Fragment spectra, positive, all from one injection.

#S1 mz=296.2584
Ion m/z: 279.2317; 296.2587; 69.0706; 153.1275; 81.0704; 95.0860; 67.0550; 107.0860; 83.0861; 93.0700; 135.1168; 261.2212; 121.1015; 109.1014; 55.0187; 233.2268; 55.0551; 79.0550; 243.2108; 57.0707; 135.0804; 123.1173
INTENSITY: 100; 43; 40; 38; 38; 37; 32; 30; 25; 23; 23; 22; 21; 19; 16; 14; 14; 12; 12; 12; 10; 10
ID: The ion is C18H34NO2+.
Annotated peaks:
m/z 296.2587 C18H34NO2+ (precursor)
m/z 279.2317 C18H31O2+ loss of NH3
m/z 261.2212 C18H29O+ loss of H2O + NH3
m/z 243.2108 C18H27+ loss of 2 H2O + NH3
m/z 233.2268 C17H29+ loss of CH5NO2
m/z 153.1275 C10H17O+
m/z 135.1168 C10H15+
m/z 135.0804 C9H11O+
m/z 123.1173 C9H15+
m/z 121.1015 C9H13+
m/z 109.1014 C8H13+
m/z 107.0860 C8H11+
m/z 95.0860 C7H11+
m/z 93.0700 C7H9+
m/z 83.0861 C6H11+
m/z 81.0704 C6H9+
m/z 79.0550 C6H7+
m/z 69.0706 C5H9+
m/z 67.0550 C5H7+
m/z 57.0707 C4H9+
m/z 55.0551 C4H7+
m/z 55.0187 C3H3O+

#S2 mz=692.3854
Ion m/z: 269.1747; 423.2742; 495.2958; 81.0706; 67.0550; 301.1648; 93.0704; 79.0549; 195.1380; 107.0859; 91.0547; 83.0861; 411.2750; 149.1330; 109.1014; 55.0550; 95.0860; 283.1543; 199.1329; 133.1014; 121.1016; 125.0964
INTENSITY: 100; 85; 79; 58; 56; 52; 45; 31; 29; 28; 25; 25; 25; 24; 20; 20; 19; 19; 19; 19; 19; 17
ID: Ion C33H58NO14+, likely [M+NH4]+ of C33H54O14; structure open.
Annotated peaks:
m/z 495.2958 C27H43O8+
m/z 423.2742 C24H39O6+
m/z 411.2750 C23H39O6+
m/z 301.1648 C15H25O6+
m/z 283.1543 C15H23O5+
m/z 269.1747 C15H25O4+
m/z 199.1329 C11H19O3+
m/z 195.1380 C12H19O2+
m/z 149.1330 C11H17+
m/z 133.1014 C10H13+
m/z 125.0964 C8H13O+
m/z 121.1016 C9H13+
m/z 109.1014 C8H13+
m/z 107.0859 C8H11+
m/z 95.0860 C7H11+
m/z 93.0704 C7H9+
m/z 91.0547 C7H7+
m/z 83.0861 C6H11+
m/z 81.0706 C6H9+
m/z 79.0549 C6H7+
m/z 67.0550 C5H7+
m/z 55.0550 C4H7+

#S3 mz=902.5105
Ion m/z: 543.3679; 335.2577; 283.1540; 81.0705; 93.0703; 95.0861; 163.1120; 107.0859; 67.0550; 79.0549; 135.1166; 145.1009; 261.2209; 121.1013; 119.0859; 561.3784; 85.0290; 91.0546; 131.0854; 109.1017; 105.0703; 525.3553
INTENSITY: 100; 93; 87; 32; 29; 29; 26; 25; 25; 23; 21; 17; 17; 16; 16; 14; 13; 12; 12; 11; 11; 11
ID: Ion C45H76NO17+, likely [M+NH4]+ of C45H72O17; structure open.
Annotated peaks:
m/z 561.3784 C33H53O7+
m/z 543.3679 C33H51O6+
m/z 283.1540 C15H23O5+
m/z 261.2209 C18H29O+
m/z 163.1120 C11H15O+
m/z 145.1009 C11H13+
m/z 135.1166 C10H15+
m/z 131.0854 C10H11+
m/z 121.1013 C9H13+
m/z 119.0859 C9H11+
m/z 109.1017 C8H13+
m/z 107.0859 C8H11+
m/z 105.0703 C8H9+
m/z 95.0861 C7H11+
m/z 93.0703 C7H9+
m/z 91.0546 C7H7+
m/z 85.0290 C4H5O2+
m/z 81.0705 C6H9+
m/z 79.0549 C6H7+
m/z 67.0550 C5H7+

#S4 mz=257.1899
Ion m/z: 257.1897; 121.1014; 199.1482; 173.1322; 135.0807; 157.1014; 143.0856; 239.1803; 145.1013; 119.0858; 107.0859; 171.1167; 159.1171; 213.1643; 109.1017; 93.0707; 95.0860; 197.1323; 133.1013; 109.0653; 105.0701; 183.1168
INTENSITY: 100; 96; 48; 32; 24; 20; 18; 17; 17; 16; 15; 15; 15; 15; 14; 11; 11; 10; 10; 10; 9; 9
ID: The ion is C18H25O+.
Annotated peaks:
m/z 257.1897 C18H25O+ (precursor)
m/z 239.1803 C18H23+ loss of H2O
m/z 213.1643 C16H21+ loss of C2H4O
m/z 199.1482 C15H19+ loss of C3H6O
m/z 197.1323 C15H17+ loss of C3H8O
m/z 183.1168 C14H15+ loss of C4H10O
m/z 173.1322 C13H17+ loss of C5H8O
m/z 171.1167 C13H15+ loss of C5H10O
m/z 159.1171 C12H15+ loss of C6H10O
m/z 157.1014 C12H13+
m/z 145.1013 C11H13+
m/z 143.0856 C11H11+
m/z 135.0807 C9H11O+
m/z 133.1013 C10H13+
m/z 121.1014 C9H13+
m/z 119.0858 C9H11+
m/z 109.1017 C8H13+
m/z 109.0653 C7H9O+
m/z 107.0859 C8H11+
m/z 105.0701 C8H9+
m/z 95.0860 C7H11+
m/z 93.0707 C7H9+

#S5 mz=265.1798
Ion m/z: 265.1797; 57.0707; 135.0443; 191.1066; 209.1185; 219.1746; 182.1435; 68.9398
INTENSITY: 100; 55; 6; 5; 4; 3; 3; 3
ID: Ion C16H25O3+, likely [M+H]+ of C16H24O3; structure open.
Annotated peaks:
m/z 265.1797 C16H25O3+ (precursor)
m/z 219.1746 C15H23O+ loss of CH2O2
m/z 209.1185 C12H17O3+ loss of C4H8
m/z 191.1066 C12H15O2+ loss of C4H10O
m/z 135.0443 C8H7O2+
m/z 57.0707 C4H9+
Ranked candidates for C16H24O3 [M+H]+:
2-(3,5-ditert-butyl-4-hydroxyphenyl)acetic acid, CC(C)(C)c1cc(CC(=O)O)cc(C(C)(C)C)c1O (0.16)
1-(3,5-ditert-butyl-4-hydroxyphenyl)-2-hydroxyethanone, CC(C)(C)c1cc(C(=O)CO)cc(C(C)(C)C)c1O (in silico) (0.03)
none of these (0.81)

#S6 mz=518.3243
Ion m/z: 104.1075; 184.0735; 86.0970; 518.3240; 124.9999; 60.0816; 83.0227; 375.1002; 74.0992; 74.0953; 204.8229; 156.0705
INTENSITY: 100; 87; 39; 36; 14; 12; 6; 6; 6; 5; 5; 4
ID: Level 3: LPC 18:3 | C26H48NO7P | [M+H]+. The chain is known only by its carbons and double bonds.
Annotated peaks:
m/z 518.3240 C26H49NO7P+ (precursor)
m/z 184.0735 C5H15NO4P+
m/z 124.9999 C2H6O4P+
m/z 104.1075 C5H14NO+
m/z 86.0970 C5H12N+
m/z 60.0816 C3H10N+

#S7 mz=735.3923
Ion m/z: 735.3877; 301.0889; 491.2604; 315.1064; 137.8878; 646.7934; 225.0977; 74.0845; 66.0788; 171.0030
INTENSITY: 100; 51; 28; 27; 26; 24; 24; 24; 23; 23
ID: Not annotated.

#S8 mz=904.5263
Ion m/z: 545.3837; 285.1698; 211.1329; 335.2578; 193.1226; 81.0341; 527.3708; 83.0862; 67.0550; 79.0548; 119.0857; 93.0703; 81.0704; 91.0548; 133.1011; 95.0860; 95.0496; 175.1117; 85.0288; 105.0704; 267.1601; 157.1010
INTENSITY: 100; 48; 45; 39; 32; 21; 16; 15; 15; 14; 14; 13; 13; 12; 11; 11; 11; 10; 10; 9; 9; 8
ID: Ion C45H78NO17+, likely [M+NH4]+ of C45H74O17; structure open.
Annotated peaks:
m/z 545.3837 C33H53O6+
m/z 285.1698 C15H25O5+
m/z 267.1601 C15H23O4+
m/z 211.1329 C12H19O3+
m/z 193.1226 C12H17O2+
m/z 175.1117 C12H15O+
m/z 157.1010 C12H13+
m/z 133.1011 C10H13+
m/z 119.0857 C9H11+
m/z 105.0704 C8H9+
m/z 95.0860 C7H11+
m/z 95.0496 C6H7O+
m/z 93.0703 C7H9+
m/z 91.0548 C7H7+
m/z 85.0288 C4H5O2+
m/z 83.0862 C6H11+
m/z 81.0704 C6H9+
m/z 81.0341 C5H5O+
m/z 79.0548 C6H7+
m/z 67.0550 C5H7+

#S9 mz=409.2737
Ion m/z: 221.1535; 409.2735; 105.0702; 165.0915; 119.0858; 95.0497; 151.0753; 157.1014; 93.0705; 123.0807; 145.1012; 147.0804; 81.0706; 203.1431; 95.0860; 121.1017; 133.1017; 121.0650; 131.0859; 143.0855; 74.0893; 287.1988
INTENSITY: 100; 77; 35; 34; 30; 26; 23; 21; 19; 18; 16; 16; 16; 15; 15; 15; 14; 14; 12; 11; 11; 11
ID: The ion is C27H37O3+.
Annotated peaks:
m/z 409.2735 C27H37O3+ (precursor)
m/z 221.1535 C14H21O2+
m/z 203.1431 C14H19O+
m/z 165.0915 C10H13O2+
m/z 157.1014 C12H13+
m/z 151.0753 C9H11O2+
m/z 147.0804 C10H11O+
m/z 145.1012 C11H13+
m/z 143.0855 C11H11+
m/z 133.1017 C10H13+
m/z 131.0859 C10H11+
m/z 123.0807 C8H11O+
m/z 121.1017 C9H13+
m/z 121.0650 C8H9O+
m/z 119.0858 C9H11+
m/z 105.0702 C8H9+
m/z 95.0860 C7H11+
m/z 95.0497 C6H7O+
m/z 93.0705 C7H9+
m/z 81.0706 C6H9+

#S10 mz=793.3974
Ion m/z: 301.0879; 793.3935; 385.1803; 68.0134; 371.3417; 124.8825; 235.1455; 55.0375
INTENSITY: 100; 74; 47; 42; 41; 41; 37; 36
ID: Unassigned.

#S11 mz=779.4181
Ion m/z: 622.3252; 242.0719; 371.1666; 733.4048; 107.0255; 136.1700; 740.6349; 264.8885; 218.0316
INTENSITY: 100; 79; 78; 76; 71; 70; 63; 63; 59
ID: No annotation.

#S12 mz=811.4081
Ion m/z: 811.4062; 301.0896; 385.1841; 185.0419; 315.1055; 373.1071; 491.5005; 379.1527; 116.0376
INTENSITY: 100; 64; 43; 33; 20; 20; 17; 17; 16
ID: Unassigned.
